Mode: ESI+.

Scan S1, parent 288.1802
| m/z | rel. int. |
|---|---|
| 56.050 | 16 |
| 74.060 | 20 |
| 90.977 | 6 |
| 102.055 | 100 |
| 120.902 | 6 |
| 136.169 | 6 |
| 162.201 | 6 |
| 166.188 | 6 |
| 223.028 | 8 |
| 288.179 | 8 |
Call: Ion C14H26NO5+, likely [M+H]+ of C14H25NO5; structure open. Retention 154 s.
Peak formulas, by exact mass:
  56.050 = C3H6N+
  74.060 = C3H8NO+
  102.055 = C4H8NO2+ loss of C10H18O3
  288.179 = precursor

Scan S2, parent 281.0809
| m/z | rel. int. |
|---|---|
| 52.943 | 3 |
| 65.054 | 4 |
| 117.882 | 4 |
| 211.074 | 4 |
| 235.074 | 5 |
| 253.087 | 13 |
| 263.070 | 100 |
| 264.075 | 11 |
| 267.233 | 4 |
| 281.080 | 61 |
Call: Ion C17H13O4+, likely [M+H]+ of C17H12O4; structure open. Retention 154 s.
Peak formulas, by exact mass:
  211.074 = C14H11O2+ loss of C3H2O2
  253.087 = C16H13O3+ loss of CO
  263.070 = C17H11O3+ loss of H2O
  281.080 = precursor

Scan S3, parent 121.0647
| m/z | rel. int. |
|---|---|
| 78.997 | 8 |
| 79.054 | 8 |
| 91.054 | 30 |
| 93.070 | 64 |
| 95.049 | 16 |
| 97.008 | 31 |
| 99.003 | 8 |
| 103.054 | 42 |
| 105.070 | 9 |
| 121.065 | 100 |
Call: Composition C8H9O+; not identified further. Retention 156 s.
Peak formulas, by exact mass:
  79.054 = C6H7+ loss of C2H2O
  91.054 = C7H7+ loss of CH2O
  93.070 = C7H9+ loss of CO
  95.049 = C6H7O+ loss of C2H2
  103.054 = C8H7+ loss of H2O
  121.065 = precursor

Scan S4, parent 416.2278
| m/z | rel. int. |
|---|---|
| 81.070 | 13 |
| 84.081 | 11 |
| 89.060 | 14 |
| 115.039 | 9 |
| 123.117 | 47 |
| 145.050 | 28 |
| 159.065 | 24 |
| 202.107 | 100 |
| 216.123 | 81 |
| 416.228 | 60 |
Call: Ion C20H34NO8+, likely [M+H]+ of C20H33NO8; structure open. Retention 157 s.
Peak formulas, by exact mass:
  81.070 = C6H9+
  84.081 = C5H10N+
  89.060 = C4H9O2+
  115.039 = C5H7O3+
  123.117 = C9H15+
  145.050 = C6H9O4+
  159.065 = C7H11O4+
  202.107 = C9H16NO4+
  216.123 = C10H18NO4+
  416.228 = precursor

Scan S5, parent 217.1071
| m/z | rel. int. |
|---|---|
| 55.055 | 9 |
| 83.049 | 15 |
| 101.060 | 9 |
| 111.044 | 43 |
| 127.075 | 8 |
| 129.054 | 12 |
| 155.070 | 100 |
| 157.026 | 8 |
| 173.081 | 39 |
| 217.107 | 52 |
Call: Composition C10H17O5+; not identified further. Retention 160 s.
Peak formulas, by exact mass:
  55.055 = C4H7+ loss of C6H10O5
  83.049 = C5H7O+ loss of C5H10O4
  101.060 = C5H9O2+ loss of C5H8O3
  111.044 = C6H7O2+ loss of C4H10O3
  127.075 = C7H11O2+ loss of C3H6O3
  129.054 = C6H9O3+ loss of C4H8O2
  155.070 = C8H11O3+ loss of C2H6O2
  173.081 = C8H13O4+ loss of C2H4O
  217.107 = precursor

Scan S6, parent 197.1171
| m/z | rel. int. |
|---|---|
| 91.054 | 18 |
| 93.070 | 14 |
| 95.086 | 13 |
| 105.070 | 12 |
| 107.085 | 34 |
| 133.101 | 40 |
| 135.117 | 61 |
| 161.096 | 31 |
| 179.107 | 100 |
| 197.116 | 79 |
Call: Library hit: Loliolide; C11H16O3; [M+H]+; CC1(C)CC(O)CC2(C)OC(=O)C=C12. Retention 163 s.
Peak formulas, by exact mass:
  91.054 = C7H7+ loss of C4H10O3
  93.070 = C7H9+ loss of C4H8O3
  95.086 = C7H11+ loss of C4H6O3
  105.070 = C8H9+ loss of C3H8O3
  107.085 = C8H11+ loss of C3H6O3
  133.101 = C10H13+ loss of CH2O2 + H2O
  135.117 = C10H15+ loss of CH2O3
  161.096 = C11H13O+ loss of 2 H2O
  179.107 = C11H15O2+ loss of H2O
  197.116 = precursor

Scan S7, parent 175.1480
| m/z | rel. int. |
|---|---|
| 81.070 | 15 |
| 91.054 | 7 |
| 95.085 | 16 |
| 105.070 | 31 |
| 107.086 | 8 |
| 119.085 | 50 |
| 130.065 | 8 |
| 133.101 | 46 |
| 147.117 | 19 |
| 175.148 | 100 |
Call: Composition C13H19+; not identified further. Retention 164 s.
Possible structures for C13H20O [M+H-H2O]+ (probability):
  2,5,5-trimethyl-1,3,6,7-tetrahydronaphthalen-2-ol, CC1(O)CC=C2C(=CCCC2(C)C)C1 (0.12)
  CC1=CC2=CC(O)CC(C)(C)C2CC1 (in silico) (0.03)
  not listed (0.85)
Peak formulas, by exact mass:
  81.070 = C6H9+ loss of C7H10
  91.054 = C7H7+ loss of C6H12
  95.085 = C7H11+ loss of C6H8
  105.070 = C8H9+ loss of C5H10
  107.086 = C8H11+ loss of C5H8
  119.085 = C9H11+ loss of C4H8
  133.101 = C10H13+ loss of C3H6
  147.117 = C11H15+ loss of C2H4
  175.148 = precursor

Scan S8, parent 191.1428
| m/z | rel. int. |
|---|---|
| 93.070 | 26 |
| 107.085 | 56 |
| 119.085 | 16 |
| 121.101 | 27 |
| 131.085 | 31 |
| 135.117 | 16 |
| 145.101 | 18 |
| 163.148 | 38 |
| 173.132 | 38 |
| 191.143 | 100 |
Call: Composition C13H19O+; not identified further. Retention 168 s.
Peak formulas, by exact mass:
  93.070 = C7H9+ loss of C6H10O
  107.085 = C8H11+ loss of C5H8O
  119.085 = C9H11+ loss of C4H8O
  121.101 = C9H13+ loss of C4H6O
  131.085 = C10H11+ loss of C3H8O
  135.117 = C10H15+ loss of C3H4O
  145.101 = C11H13+ loss of C2H6O
  163.148 = C12H19+ loss of CO
  173.132 = C13H17+ loss of H2O
  191.143 = precursor

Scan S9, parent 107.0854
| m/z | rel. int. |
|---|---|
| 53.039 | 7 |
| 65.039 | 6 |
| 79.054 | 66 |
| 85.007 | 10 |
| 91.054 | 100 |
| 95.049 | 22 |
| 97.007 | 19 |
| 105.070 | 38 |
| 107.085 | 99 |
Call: Composition C8H11+; not identified further. Retention 170 s.
Peak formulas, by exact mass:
  53.039 = C4H5+ loss of C4H6
  65.039 = C5H5+ loss of C3H6
  79.054 = C6H7+ loss of C2H4
  91.054 = C7H7+ loss of CH4
  107.085 = precursor

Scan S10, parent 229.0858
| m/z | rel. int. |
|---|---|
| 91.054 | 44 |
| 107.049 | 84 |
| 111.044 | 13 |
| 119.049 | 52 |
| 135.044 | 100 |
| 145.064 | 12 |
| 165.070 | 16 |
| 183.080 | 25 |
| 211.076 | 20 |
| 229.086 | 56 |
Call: Composition C14H13O3+; not identified further. Retention 177 s.
Peak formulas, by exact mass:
  91.054 = C7H7+ loss of C7H6O3
  107.049 = C7H7O+ loss of C7H6O2
  111.044 = C6H7O2+ loss of C8H6O
  119.049 = C8H7O+ loss of C6H6O2
  135.044 = C8H7O2+ loss of C6H6O
  145.064 = C10H9O+ loss of C4H4O2
  165.070 = C13H9+ loss of CH2O2 + H2O
  183.080 = C13H11O+ loss of CH2O2
  211.076 = C14H11O2+ loss of H2O
  229.086 = precursor

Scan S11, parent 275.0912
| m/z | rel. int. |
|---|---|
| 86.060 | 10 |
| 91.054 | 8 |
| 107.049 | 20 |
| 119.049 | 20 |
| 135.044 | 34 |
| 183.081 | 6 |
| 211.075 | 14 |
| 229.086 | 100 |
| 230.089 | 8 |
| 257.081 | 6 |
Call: Ion C15H15O5+, likely [M+H]+ of C15H14O5; structure open. Retention 179 s.
Peak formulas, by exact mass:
  91.054 = C7H7+ loss of C8H8O5
  107.049 = C7H7O+ loss of C8H8O4
  119.049 = C8H7O+ loss of C7H8O4
  135.044 = C8H7O2+ loss of C7H8O3
  183.081 = C13H11O+ loss of C2H4O4
  211.075 = C14H11O2+ loss of CH2O2 + H2O
  229.086 = C14H13O3+ loss of CH2O2
  257.081 = C15H13O4+ loss of H2O

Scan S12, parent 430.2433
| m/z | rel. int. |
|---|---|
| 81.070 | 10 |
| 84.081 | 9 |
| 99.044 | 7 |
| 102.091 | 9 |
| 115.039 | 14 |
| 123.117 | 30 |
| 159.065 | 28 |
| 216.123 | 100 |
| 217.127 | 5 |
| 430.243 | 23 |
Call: Composition C21H36NO8+; not identified further. Retention 185 s.
Peak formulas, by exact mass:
  81.070 = C6H9+
  84.081 = C5H10N+
  99.044 = C5H7O2+
  102.091 = C5H12NO+
  115.039 = C5H7O3+
  123.117 = C9H15+
  159.065 = C7H11O4+
  216.123 = C10H18NO4+
  430.243 = precursor

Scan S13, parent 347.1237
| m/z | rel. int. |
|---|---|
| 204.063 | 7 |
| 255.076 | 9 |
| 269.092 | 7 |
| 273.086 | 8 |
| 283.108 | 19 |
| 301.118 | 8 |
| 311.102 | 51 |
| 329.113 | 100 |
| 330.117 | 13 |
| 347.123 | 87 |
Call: Ion C17H19N2O6+, likely [M+H]+ of C17H18N2O6; structure open. Retention 186 s.
Possible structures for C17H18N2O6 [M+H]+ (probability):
  O=Cc1cc(CCC(=O)O)c(Cc2[nH]c(C=O)cc2CCC(=O)O)[nH]1 (0.21)
  not listed (0.79)
Peak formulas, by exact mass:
  255.076 = C14H11N2O3+ loss of C3H8O3
  269.092 = C15H13N2O3+ loss of C2H6O3
  273.086 = C14H13N2O4+ loss of C3H6O2
  283.108 = C16H15N2O3+ loss of CH2O2 + H2O
  301.118 = C16H17N2O4+ loss of CH2O2
  311.102 = C17H15N2O4+ loss of 2 H2O
  329.113 = C17H17N2O5+ loss of H2O
  347.123 = precursor

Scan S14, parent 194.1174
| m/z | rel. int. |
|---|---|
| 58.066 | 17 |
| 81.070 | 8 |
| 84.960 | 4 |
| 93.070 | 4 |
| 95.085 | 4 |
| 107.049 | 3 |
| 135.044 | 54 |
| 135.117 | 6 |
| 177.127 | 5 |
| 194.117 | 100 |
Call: Composition C11H16NO2+; not identified further. Retention 186 s.
Possible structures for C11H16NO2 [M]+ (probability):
  (4-carboxyphenyl)methyl-trimethylazanium, C[N+](C)(C)Cc1ccc(C(=O)O)cc1 (0.30)
  not listed (0.70)
Peak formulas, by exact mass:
  58.066 = C3H8N+ loss of C8H8O2
  81.070 = C6H9+ loss of C5H7NO2
  93.070 = C7H9+ loss of C4H7NO2
  95.085 = C7H11+ loss of C4H5NO2
  107.049 = C7H7O+ loss of C4H9NO
  135.044 = C8H7O2+ loss of C3H9N
  135.117 = C10H15+ loss of CHNO2
  194.117 = precursor

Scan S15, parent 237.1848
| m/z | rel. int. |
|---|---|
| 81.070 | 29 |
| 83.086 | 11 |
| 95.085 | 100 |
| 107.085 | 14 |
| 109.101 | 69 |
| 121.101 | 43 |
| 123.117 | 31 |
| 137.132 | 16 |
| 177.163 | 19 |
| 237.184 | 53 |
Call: Ion C15H25O2+, likely [M+H]+ of C15H24O2; structure open. Retention 186 s.
Peak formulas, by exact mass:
  81.070 = C6H9+ loss of C9H16O2
  83.086 = C6H11+ loss of C9H14O2
  95.085 = C7H11+ loss of C8H14O2
  107.085 = C8H11+ loss of C7H14O2
  109.101 = C8H13+ loss of C7H12O2
  121.101 = C9H13+ loss of C6H12O2
  123.117 = C9H15+ loss of C6H10O2
  137.132 = C10H17+ loss of C5H8O2
  177.163 = C13H21+ loss of C2H4O2
  237.184 = precursor

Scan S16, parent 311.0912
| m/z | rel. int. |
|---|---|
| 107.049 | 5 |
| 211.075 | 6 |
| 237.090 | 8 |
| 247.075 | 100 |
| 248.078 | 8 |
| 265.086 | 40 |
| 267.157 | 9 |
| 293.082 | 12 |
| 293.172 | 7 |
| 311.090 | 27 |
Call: Ion C18H15O5+, likely [M+H]+ of C18H14O5; structure open. Retention 187 s.
Peak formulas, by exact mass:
  107.049 = C7H7O+
  211.075 = C14H11O2+ loss of C4H4O3
  237.090 = C16H13O2+ loss of C2H2O3
  247.075 = C17H11O2+ loss of CH2O2 + H2O
  265.086 = C17H13O3+ loss of CH2O2
  293.082 = C18H13O4+ loss of H2O
  311.090 = precursor

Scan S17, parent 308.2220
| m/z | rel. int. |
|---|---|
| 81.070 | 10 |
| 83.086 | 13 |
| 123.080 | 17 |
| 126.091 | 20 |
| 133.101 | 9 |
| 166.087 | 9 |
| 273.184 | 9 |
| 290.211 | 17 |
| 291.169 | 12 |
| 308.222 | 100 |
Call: Composition C18H30NO3+; not identified further. Retention 187 s.
Possible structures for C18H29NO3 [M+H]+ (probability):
  CC(C)C(CCNC(=O)C1CCOC(C)(C)C1)c1ccco1 (0.22)
  not listed (0.78)
Peak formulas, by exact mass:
  81.070 = C6H9+
  83.086 = C6H11+
  123.080 = C8H11O+ loss of C10H19NO2
  126.091 = C7H12NO+ loss of C11H18O2
  133.101 = C10H13+ loss of C8H17NO3
  166.087 = C9H12NO2+ loss of C9H18O
  290.211 = C18H28NO2+ loss of H2O
  308.222 = precursor

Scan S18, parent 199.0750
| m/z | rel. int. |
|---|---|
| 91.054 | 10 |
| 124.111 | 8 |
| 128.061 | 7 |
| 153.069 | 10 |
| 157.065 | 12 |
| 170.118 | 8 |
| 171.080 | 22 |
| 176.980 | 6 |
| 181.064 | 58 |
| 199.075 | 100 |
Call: Composition C13H11O2+; not identified further. Retention 187 s.
Peak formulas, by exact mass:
  91.054 = C7H7+ loss of C6H4O2
  128.061 = C10H8+•
  153.069 = C12H9+ loss of CH2O2
  157.065 = C11H9O+ loss of C2H2O
  171.080 = C12H11O+ loss of CO
  181.064 = C13H9O+ loss of H2O
  199.075 = precursor

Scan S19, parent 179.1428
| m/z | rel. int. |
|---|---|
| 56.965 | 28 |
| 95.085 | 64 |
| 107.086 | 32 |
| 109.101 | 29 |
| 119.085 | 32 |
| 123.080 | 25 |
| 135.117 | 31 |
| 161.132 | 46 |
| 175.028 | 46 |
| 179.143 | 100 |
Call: Composition C12H19O+; not identified further. Retention 188 s.
Peak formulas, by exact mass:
  95.085 = C7H11+ loss of C5H8O
  107.086 = C8H11+ loss of C4H8O
  109.101 = C8H13+ loss of C4H6O
  119.085 = C9H11+ loss of C3H8O
  123.080 = C8H11O+ loss of C4H8
  135.117 = C10H15+ loss of C2H4O
  161.132 = C12H17+ loss of H2O
  179.143 = precursor

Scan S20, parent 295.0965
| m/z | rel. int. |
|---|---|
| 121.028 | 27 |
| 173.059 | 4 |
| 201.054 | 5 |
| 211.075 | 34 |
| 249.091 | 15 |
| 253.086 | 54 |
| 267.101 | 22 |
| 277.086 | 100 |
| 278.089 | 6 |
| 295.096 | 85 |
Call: Composition C18H15O4+; not identified further. Retention 188 s.
Peak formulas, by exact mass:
  121.028 = C7H5O2+ loss of C11H10O2
  173.059 = C11H9O2+ loss of C7H6O2
  201.054 = C12H9O3+ loss of C6H6O
  211.075 = C14H11O2+ loss of C4H4O2
  249.091 = C17H13O2+ loss of CH2O2
  253.086 = C16H13O3+ loss of C2H2O
  267.101 = C17H15O3+ loss of CO
  277.086 = C18H13O3+ loss of H2O
  295.096 = precursor

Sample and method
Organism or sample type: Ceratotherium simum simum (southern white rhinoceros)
Instrument: Q Exactive
Setting: zoo
Method: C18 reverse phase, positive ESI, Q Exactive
Latitude and longitude as deposited: 32.88 N, 117.23 W
Material: feces
Sex: female
Health: healthy
Extract: methanol-water (1:1)
Dataset: SD Zoo - Rhino fecal samples 2019
Keywords: Rhino, fecal
